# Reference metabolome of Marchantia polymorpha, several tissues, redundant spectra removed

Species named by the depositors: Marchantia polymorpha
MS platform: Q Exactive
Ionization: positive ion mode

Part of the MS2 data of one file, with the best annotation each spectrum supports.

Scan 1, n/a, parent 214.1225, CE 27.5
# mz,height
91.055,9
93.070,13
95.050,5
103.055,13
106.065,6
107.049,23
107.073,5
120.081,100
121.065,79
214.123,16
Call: Likely formula C14H15NO ([M+H]+, ion C14H16NO+). (p = 0.99).
Annotated peaks: 91.055 = C7H7+; 93.070 = C7H9+; 95.050 = C6H7O+; 103.055 = C8H7+; 106.065 = C7H8N+; 107.049 = C7H7O+; 120.081 = C8H10N+ (loss of C6H6O); 121.065 = C8H9O+ (loss of C6H7N); 214.123 = C14H16NO+ precursor
Candidates for C14H15NO [M+H]+, with the chance of each: 4-[2-(2-aminophenyl)ethyl]phenol, Nc1ccccc1CCc1ccc(O)cc1, p=0.13; 4-[2-(4-aminophenyl)ethyl]phenol, Nc1ccc(CCc2ccc(O)cc2)cc1, p=0.03; something else, p=0.84

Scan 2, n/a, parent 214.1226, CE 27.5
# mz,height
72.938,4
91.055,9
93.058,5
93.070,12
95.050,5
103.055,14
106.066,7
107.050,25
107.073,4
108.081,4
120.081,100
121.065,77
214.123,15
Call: Composition C14H16NO+; not identified further. (p = 1.00).
Annotated peaks: 91.055 = C7H7+; 93.070 = C7H9+; 95.050 = C6H7O+; 103.055 = C8H7+; 106.066 = C7H8N+; 107.050 = C7H7O+; 108.081 = C7H10N+; 120.081 = C8H10N+ (loss of C6H6O); 121.065 = C8H9O+ (loss of C6H7N); 214.123 = C14H16NO+ precursor

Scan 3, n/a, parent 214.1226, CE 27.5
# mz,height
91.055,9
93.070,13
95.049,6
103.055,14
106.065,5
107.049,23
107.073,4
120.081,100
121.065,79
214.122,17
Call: Composition C14H16NO+; not identified further. (p = 1.00).
Annotated peaks: 91.055 = C7H7+; 93.070 = C7H9+; 95.049 = C6H7O+; 103.055 = C8H7+; 106.065 = C7H8N+; 107.049 = C7H7O+; 120.081 = C8H10N+ (loss of C6H6O); 121.065 = C8H9O+ (loss of C6H7N); 214.122 = C14H16NO+ precursor

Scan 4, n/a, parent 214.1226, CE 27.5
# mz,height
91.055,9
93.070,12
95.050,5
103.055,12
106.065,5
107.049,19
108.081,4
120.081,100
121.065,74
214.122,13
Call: Likely formula C14H15NO ([M+H]+, ion C14H16NO+). Class: Stilbenes. (p = 0.99).
Annotated peaks: 91.055 = C7H7+; 93.070 = C7H9+; 95.050 = C6H7O+; 103.055 = C8H7+; 106.065 = C7H8N+; 107.049 = C7H7O+; 108.081 = C7H10N+; 120.081 = C8H10N+ (loss of C6H6O); 121.065 = C8H9O+ (loss of C6H7N); 214.122 = C14H16NO+ precursor
Candidates for C14H15NO [M+H]+, with the chance of each: 4-[2-(2-aminophenyl)ethyl]phenol, Nc1ccccc1CCc1ccc(O)cc1, p=0.13; 4-[2-(4-aminophenyl)ethyl]phenol, Nc1ccc(CCc2ccc(O)cc2)cc1, p=0.03; something else, p=0.84

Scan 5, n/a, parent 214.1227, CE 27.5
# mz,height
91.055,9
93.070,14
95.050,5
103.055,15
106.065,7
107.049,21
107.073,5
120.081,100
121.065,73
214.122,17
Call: Likely formula C14H15NO ([M+H]+, ion C14H16NO+). (p = 0.99).
Annotated peaks: 91.055 = C7H7+; 93.070 = C7H9+; 95.050 = C6H7O+; 103.055 = C8H7+; 106.065 = C7H8N+; 107.049 = C7H7O+; 120.081 = C8H10N+ (loss of C6H6O); 121.065 = C8H9O+ (loss of C6H7N); 214.122 = C14H16NO+ precursor
Candidates for C14H15NO [M+H]+, with the chance of each: 4-[2-(2-aminophenyl)ethyl]phenol, Nc1ccccc1CCc1ccc(O)cc1, p=0.13; 4-[2-(4-aminophenyl)ethyl]phenol, Nc1ccc(CCc2ccc(O)cc2)cc1, p=0.03; something else, p=0.84

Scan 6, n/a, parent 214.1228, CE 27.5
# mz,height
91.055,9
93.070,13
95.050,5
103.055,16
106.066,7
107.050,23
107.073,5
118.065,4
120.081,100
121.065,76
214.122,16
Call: Likely formula C14H15NO ([M+H]+, ion C14H16NO+). (p = 0.99).
Annotated peaks: 91.055 = C7H7+; 93.070 = C7H9+; 95.050 = C6H7O+; 103.055 = C8H7+; 106.066 = C7H8N+; 107.050 = C7H7O+; 118.065 = C8H8N+ (loss of C6H8O); 120.081 = C8H10N+ (loss of C6H6O); 121.065 = C8H9O+ (loss of C6H7N); 214.122 = C14H16NO+ precursor
Candidates for C14H15NO [M+H]+, with the chance of each: 4-[2-(2-aminophenyl)ethyl]phenol, Nc1ccccc1CCc1ccc(O)cc1, p=0.13; 4-[2-(4-aminophenyl)ethyl]phenol, Nc1ccc(CCc2ccc(O)cc2)cc1, p=0.03; something else, p=0.84

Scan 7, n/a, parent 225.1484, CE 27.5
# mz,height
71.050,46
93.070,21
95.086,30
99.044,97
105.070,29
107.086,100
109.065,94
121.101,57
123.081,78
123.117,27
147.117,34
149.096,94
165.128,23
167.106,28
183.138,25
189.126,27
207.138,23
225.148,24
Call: Composition C13H21O3+; not identified further. (p = 1.00).
Annotated peaks: 71.050 = C4H7O+; 93.070 = C7H9+; 95.086 = C7H11+; 99.044 = C5H7O2+; 105.070 = C8H9+; 107.086 = C8H11+; 109.065 = C7H9O+; 121.101 = C9H13+; 123.081 = C8H11O+; 123.117 = C9H15+; 147.117 = C11H15+ (loss of C2H6O3); 149.096 = C10H13O+ (loss of C3H8O2); 165.128 = C11H17O+ (loss of C2H4O2); 167.106 = C10H15O2+ (loss of C3H6O); 183.138 = C11H19O2+ (loss of C2H2O); 207.138 = C13H19O2+ (loss of H2O); 225.148 = C13H21O3+ precursor

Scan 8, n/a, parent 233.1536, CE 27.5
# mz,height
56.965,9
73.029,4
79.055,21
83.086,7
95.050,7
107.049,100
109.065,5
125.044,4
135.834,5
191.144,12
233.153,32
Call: Composition C15H21O2+; not identified further. (p = 0.99).
Annotated peaks: 73.029 = C3H5O2+; 79.055 = C6H7+; 83.086 = C6H11+; 95.050 = C6H7O+; 107.049 = C7H7O+; 109.065 = C7H9O+; 191.144 = C13H19O+ (loss of C2H2O); 233.153 = C15H21O2+ precursor

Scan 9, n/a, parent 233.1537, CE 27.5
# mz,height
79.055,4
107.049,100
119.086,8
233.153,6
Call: Composition C15H21O2+; not identified further. (p = 0.99).
Annotated peaks: 79.055 = C6H7+; 107.049 = C7H7O+; 119.086 = C9H11+; 233.153 = C15H21O2+ precursor

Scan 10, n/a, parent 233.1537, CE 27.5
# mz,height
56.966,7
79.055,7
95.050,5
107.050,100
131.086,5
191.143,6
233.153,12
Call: Composition C15H21O2+; not identified further. (p = 0.99).
Annotated peaks: 79.055 = C6H7+; 95.050 = C6H7O+; 107.050 = C7H7O+; 131.086 = C10H11+; 191.143 = C13H19O+ (loss of C2H2O); 233.153 = C15H21O2+ precursor

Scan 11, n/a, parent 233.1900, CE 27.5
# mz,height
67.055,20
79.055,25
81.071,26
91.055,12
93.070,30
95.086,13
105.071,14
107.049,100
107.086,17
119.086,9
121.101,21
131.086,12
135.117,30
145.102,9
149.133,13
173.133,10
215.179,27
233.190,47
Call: Composition C16H25O+; not identified further. (p = 1.00).
Annotated peaks: 67.055 = C5H7+; 79.055 = C6H7+; 81.071 = C6H9+; 91.055 = C7H7+; 93.070 = C7H9+; 95.086 = C7H11+; 105.071 = C8H9+; 107.049 = C7H7O+; 107.086 = C8H11+; 119.086 = C9H11+; 121.101 = C9H13+; 131.086 = C10H11+; 135.117 = C10H15+ (loss of C6H10O); 145.102 = C11H13+ (loss of C5H12O); 149.133 = C11H17+ (loss of C5H8O); 173.133 = C13H17+ (loss of C3H8O); 233.190 = C16H25O+ precursor

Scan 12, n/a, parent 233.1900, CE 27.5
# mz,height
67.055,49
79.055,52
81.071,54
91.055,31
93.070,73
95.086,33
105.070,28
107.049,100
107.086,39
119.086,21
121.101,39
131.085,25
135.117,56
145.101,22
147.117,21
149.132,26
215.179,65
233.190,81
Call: Composition C16H25O+; not identified further. (p = 1.00).
Annotated peaks: 67.055 = C5H7+; 79.055 = C6H7+; 81.071 = C6H9+; 91.055 = C7H7+; 93.070 = C7H9+; 95.086 = C7H11+; 105.070 = C8H9+; 107.049 = C7H7O+; 107.086 = C8H11+; 119.086 = C9H11+; 121.101 = C9H13+; 131.085 = C10H11+; 135.117 = C10H15+ (loss of C6H10O); 145.101 = C11H13+ (loss of C5H12O); 147.117 = C11H15+ (loss of C5H10O); 149.132 = C11H17+ (loss of C5H8O); 215.179 = C16H23+ (loss of H2O); 233.190 = C16H25O+ precursor

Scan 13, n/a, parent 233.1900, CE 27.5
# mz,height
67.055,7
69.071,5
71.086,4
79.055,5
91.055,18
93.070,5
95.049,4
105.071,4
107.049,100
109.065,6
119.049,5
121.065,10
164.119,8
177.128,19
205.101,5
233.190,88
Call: Composition C16H25O+; not identified further. (p = 0.97).
Annotated peaks: 67.055 = C5H7+; 69.071 = C5H9+; 71.086 = C5H11+; 79.055 = C6H7+; 91.055 = C7H7+; 93.070 = C7H9+; 95.049 = C6H7O+; 105.071 = C8H9+; 107.049 = C7H7O+; 109.065 = C7H9O+; 119.049 = C8H7O+; 121.065 = C8H9O+; 177.128 = C12H17O+ (loss of C4H8); 233.190 = C16H25O+ precursor

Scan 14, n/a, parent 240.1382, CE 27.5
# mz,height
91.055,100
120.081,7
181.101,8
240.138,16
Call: Composition C16H18NO+; not identified further. Class: Benzene and substituted derivatives. (p = 1.00).
Annotated peaks: 91.055 = C7H7+; 120.081 = C8H10N+; 181.101 = C14H13+ (loss of C2H5NO); 240.138 = C16H18NO+ precursor

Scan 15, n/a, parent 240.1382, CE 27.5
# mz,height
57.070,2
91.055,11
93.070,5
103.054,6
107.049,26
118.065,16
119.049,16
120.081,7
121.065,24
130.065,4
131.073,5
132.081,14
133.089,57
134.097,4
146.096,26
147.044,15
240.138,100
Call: Composition C16H18NO+; not identified further. (p = 0.96).
Annotated peaks: 57.070 = C4H9+; 91.055 = C7H7+; 93.070 = C7H9+; 103.054 = C8H7+; 107.049 = C7H7O+; 118.065 = C8H8N+; 119.049 = C8H7O+; 120.081 = C8H10N+; 121.065 = C8H9O+; 130.065 = C9H8N+; 132.081 = C9H10N+; 134.097 = C9H12N+; 146.096 = C10H12N+ (loss of C6H6O); 240.138 = C16H18NO+ precursor

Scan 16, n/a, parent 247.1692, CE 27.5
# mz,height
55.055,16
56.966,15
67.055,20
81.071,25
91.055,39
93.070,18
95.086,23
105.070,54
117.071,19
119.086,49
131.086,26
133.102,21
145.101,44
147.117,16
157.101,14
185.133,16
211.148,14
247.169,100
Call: Composition C16H23O2+; not identified further. (p = 1.00).
Annotated peaks: 55.055 = C4H7+; 67.055 = C5H7+; 81.071 = C6H9+; 91.055 = C7H7+; 93.070 = C7H9+; 95.086 = C7H11+; 105.070 = C8H9+; 117.071 = C9H9+; 119.086 = C9H11+; 131.086 = C10H11+; 133.102 = C10H13+; 145.101 = C11H13+; 147.117 = C11H15+; 157.101 = C12H13+ (loss of C4H10O2); 185.133 = C14H17+ (loss of C2H6O2); 211.148 = C16H19+ (loss of 2 H2O); 247.169 = C16H23O2+ precursor

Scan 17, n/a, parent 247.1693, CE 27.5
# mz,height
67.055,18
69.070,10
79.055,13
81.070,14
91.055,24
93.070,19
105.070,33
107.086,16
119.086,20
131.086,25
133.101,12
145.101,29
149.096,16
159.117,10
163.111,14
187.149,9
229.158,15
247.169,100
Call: Composition C16H23O2+; not identified further. (p = 1.00).
Annotated peaks: 67.055 = C5H7+; 69.070 = C5H9+; 79.055 = C6H7+; 81.070 = C6H9+; 91.055 = C7H7+; 93.070 = C7H9+; 105.070 = C8H9+; 107.086 = C8H11+; 119.086 = C9H11+; 131.086 = C10H11+; 133.101 = C10H13+; 145.101 = C11H13+; 149.096 = C10H13O+ (loss of C6H10O); 159.117 = C12H15+ (loss of C4H8O2); 163.111 = C11H15O+ (loss of C5H8O); 187.149 = C14H19+ (loss of C2H4O2); 229.158 = C16H21O+ (loss of H2O); 247.169 = C16H23O2+ precursor

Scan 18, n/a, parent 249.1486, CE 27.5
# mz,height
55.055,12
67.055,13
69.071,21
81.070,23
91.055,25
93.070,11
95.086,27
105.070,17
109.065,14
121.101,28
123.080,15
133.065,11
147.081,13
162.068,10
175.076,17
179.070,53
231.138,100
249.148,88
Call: Composition C15H21O3+; not identified further. (p = 1.00).
Annotated peaks: 55.055 = C4H7+; 67.055 = C5H7+; 69.071 = C5H9+; 81.070 = C6H9+; 91.055 = C7H7+; 93.070 = C7H9+; 95.086 = C7H11+; 105.070 = C8H9+; 109.065 = C7H9O+; 121.101 = C9H13+; 123.080 = C8H11O+; 133.065 = C9H9O+; 147.081 = C10H11O+; 162.068 = C10H10O2+•; 175.076 = C11H11O2+ (loss of C4H10O); 179.070 = C10H11O3+ (loss of C5H10); 231.138 = C15H19O2+ (loss of H2O); 249.148 = C15H21O3+ precursor

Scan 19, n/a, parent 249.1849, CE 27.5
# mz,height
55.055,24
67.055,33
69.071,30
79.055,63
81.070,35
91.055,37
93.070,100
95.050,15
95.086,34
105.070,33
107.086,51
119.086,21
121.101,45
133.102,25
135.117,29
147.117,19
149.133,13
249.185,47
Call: Composition C16H25O2+; not identified further. (p = 1.00).
Annotated peaks: 55.055 = C4H7+; 67.055 = C5H7+; 69.071 = C5H9+; 79.055 = C6H7+; 81.070 = C6H9+; 91.055 = C7H7+; 93.070 = C7H9+; 95.050 = C6H7O+; 95.086 = C7H11+; 105.070 = C8H9+; 107.086 = C8H11+; 119.086 = C9H11+; 121.101 = C9H13+; 133.102 = C10H13+; 135.117 = C10H15+; 147.117 = C11H15+; 149.133 = C11H17+; 249.185 = C16H25O2+ precursor

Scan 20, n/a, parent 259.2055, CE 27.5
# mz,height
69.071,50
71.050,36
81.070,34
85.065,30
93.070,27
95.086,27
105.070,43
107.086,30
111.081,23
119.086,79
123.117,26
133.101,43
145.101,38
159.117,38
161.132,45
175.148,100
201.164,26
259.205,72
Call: Composition C18H27O+; not identified further. (p = 1.00).
Annotated peaks: 69.071 = C5H9+; 71.050 = C4H7O+; 81.070 = C6H9+; 85.065 = C5H9O+; 93.070 = C7H9+; 95.086 = C7H11+; 105.070 = C8H9+; 107.086 = C8H11+; 111.081 = C7H11O+; 119.086 = C9H11+; 123.117 = C9H15+; 133.101 = C10H13+; 145.101 = C11H13+; 159.117 = C12H15+; 161.132 = C12H17+ (loss of C6H10O); 175.148 = C13H19+ (loss of C5H8O); 201.164 = C15H21+ (loss of C3H6O); 259.205 = C18H27O+ precursor

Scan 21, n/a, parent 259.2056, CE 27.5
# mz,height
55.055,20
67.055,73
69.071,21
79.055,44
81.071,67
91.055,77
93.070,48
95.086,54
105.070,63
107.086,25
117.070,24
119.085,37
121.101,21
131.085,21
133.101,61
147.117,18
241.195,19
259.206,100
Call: Composition C18H27O+; not identified further. (p = 1.00).
Annotated peaks: 55.055 = C4H7+; 67.055 = C5H7+; 69.071 = C5H9+; 79.055 = C6H7+; 81.071 = C6H9+; 91.055 = C7H7+; 93.070 = C7H9+; 95.086 = C7H11+; 105.070 = C8H9+; 107.086 = C8H11+; 117.070 = C9H9+; 119.085 = C9H11+; 121.101 = C9H13+; 131.085 = C10H11+; 133.101 = C10H13+; 147.117 = C11H15+; 241.195 = C18H25+ (loss of H2O); 259.206 = C18H27O+ precursor

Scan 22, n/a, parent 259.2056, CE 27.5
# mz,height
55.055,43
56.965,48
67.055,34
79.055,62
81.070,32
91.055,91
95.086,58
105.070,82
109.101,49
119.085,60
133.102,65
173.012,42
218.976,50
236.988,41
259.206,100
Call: Composition C18H27O+; not identified further. (p = 0.99).
Annotated peaks: 55.055 = C4H7+; 67.055 = C5H7+; 79.055 = C6H7+; 81.070 = C6H9+; 91.055 = C7H7+; 95.086 = C7H11+; 105.070 = C8H9+; 109.101 = C8H13+; 119.085 = C9H11+; 133.102 = C10H13+; 259.206 = C18H27O+ precursor

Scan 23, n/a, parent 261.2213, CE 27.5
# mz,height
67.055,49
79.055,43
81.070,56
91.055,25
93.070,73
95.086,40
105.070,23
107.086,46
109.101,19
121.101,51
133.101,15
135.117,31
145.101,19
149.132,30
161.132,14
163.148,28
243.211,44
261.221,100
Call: Composition C18H29O+; not identified further. (p = 1.00).
Annotated peaks: 67.055 = C5H7+; 79.055 = C6H7+; 81.070 = C6H9+; 91.055 = C7H7+; 93.070 = C7H9+; 95.086 = C7H11+; 105.070 = C8H9+; 107.086 = C8H11+; 109.101 = C8H13+; 121.101 = C9H13+; 133.101 = C10H13+; 135.117 = C10H15+; 145.101 = C11H13+; 149.132 = C11H17+; 161.132 = C12H17+; 163.148 = C12H19+ (loss of C6H10O); 243.211 = C18H27+ (loss of H2O); 261.221 = C18H29O+ precursor

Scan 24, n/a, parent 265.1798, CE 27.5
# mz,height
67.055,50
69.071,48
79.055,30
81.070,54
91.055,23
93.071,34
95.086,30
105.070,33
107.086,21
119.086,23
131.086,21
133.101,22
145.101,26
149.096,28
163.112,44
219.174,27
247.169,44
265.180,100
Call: Composition C16H25O3+; not identified further. (p = 1.00).
Annotated peaks: 67.055 = C5H7+; 69.071 = C5H9+; 79.055 = C6H7+; 81.070 = C6H9+; 91.055 = C7H7+; 93.071 = C7H9+; 95.086 = C7H11+; 105.070 = C8H9+; 107.086 = C8H11+; 119.086 = C9H11+; 131.086 = C10H11+; 133.101 = C10H13+; 149.096 = C10H13O+; 163.112 = C11H15O+; 219.174 = C15H23O+ (loss of CH2O2); 247.169 = C16H23O2+ (loss of H2O); 265.180 = C16H25O3+ precursor

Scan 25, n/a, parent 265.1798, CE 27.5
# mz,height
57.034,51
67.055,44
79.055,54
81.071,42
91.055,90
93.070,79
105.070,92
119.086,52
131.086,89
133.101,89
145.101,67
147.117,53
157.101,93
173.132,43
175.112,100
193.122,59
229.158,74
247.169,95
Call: Composition C16H25O3+; not identified further. (p = 1.00).
Annotated peaks: 57.034 = C3H5O+; 67.055 = C5H7+; 79.055 = C6H7+; 81.071 = C6H9+; 91.055 = C7H7+; 93.070 = C7H9+; 105.070 = C8H9+; 119.086 = C9H11+; 131.086 = C10H11+; 133.101 = C10H13+; 145.101 = C11H13+; 147.117 = C11H15+; 173.132 = C13H17+ (loss of C3H8O3); 175.112 = C12H15O+ (loss of C4H10O2); 193.122 = C12H17O2+ (loss of C4H8O); 229.158 = C16H21O+ (loss of 2 H2O); 247.169 = C16H23O2+ (loss of H2O)

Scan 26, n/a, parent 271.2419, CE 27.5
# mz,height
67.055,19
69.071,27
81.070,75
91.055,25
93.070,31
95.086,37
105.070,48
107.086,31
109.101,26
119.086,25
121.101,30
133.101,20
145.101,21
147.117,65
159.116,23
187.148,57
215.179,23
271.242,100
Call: Composition C20H31+; not identified further. (p = 1.00).
Annotated peaks: 67.055 = C5H7+; 69.071 = C5H9+; 81.070 = C6H9+; 91.055 = C7H7+; 93.070 = C7H9+; 95.086 = C7H11+; 105.070 = C8H9+; 107.086 = C8H11+; 109.101 = C8H13+; 119.086 = C9H11+; 121.101 = C9H13+; 133.101 = C10H13+; 145.101 = C11H13+; 147.117 = C11H15+; 159.116 = C12H15+; 187.148 = C14H19+ (loss of C6H12); 215.179 = C16H23+ (loss of C4H8); 271.242 = C20H31+ precursor

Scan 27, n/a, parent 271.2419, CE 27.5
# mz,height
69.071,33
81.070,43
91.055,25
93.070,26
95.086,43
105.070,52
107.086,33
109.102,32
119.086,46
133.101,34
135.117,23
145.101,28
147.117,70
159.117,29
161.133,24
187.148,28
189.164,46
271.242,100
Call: Composition C20H31+; not identified further. (p = 1.00).
Annotated peaks: 69.071 = C5H9+; 81.070 = C6H9+; 91.055 = C7H7+; 93.070 = C7H9+; 95.086 = C7H11+; 105.070 = C8H9+; 107.086 = C8H11+; 109.102 = C8H13+; 119.086 = C9H11+; 133.101 = C10H13+; 135.117 = C10H15+; 145.101 = C11H13+; 147.117 = C11H15+; 159.117 = C12H15+; 161.133 = C12H17+; 187.148 = C14H19+ (loss of C6H12); 189.164 = C14H21+ (loss of C6H10); 271.242 = C20H31+ precursor

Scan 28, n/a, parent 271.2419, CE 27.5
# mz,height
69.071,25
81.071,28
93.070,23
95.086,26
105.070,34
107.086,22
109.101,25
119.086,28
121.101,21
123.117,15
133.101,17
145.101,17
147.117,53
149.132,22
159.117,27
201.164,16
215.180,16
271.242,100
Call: Composition C20H31+; not identified further. (p = 1.00).
Annotated peaks: 69.071 = C5H9+; 81.071 = C6H9+; 93.070 = C7H9+; 95.086 = C7H11+; 105.070 = C8H9+; 107.086 = C8H11+; 109.101 = C8H13+; 119.086 = C9H11+; 121.101 = C9H13+; 123.117 = C9H15+; 133.101 = C10H13+; 145.101 = C11H13+; 147.117 = C11H15+; 149.132 = C11H17+; 159.117 = C12H15+; 201.164 = C15H21+ (loss of C5H10); 215.180 = C16H23+ (loss of C4H8); 271.242 = C20H31+ precursor

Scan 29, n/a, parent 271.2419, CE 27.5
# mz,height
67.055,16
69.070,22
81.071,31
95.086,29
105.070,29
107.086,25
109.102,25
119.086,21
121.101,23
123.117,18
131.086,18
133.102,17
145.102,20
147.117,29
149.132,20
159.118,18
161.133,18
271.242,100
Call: Composition C20H31+; not identified further. (p = 1.00).
Annotated peaks: 67.055 = C5H7+; 69.070 = C5H9+; 81.071 = C6H9+; 95.086 = C7H11+; 105.070 = C8H9+; 107.086 = C8H11+; 109.102 = C8H13+; 119.086 = C9H11+; 121.101 = C9H13+; 123.117 = C9H15+; 131.086 = C10H11+; 133.102 = C10H13+; 145.102 = C11H13+; 147.117 = C11H15+; 149.132 = C11H17+; 159.118 = C12H15+; 161.133 = C12H17+; 271.242 = C20H31+ precursor
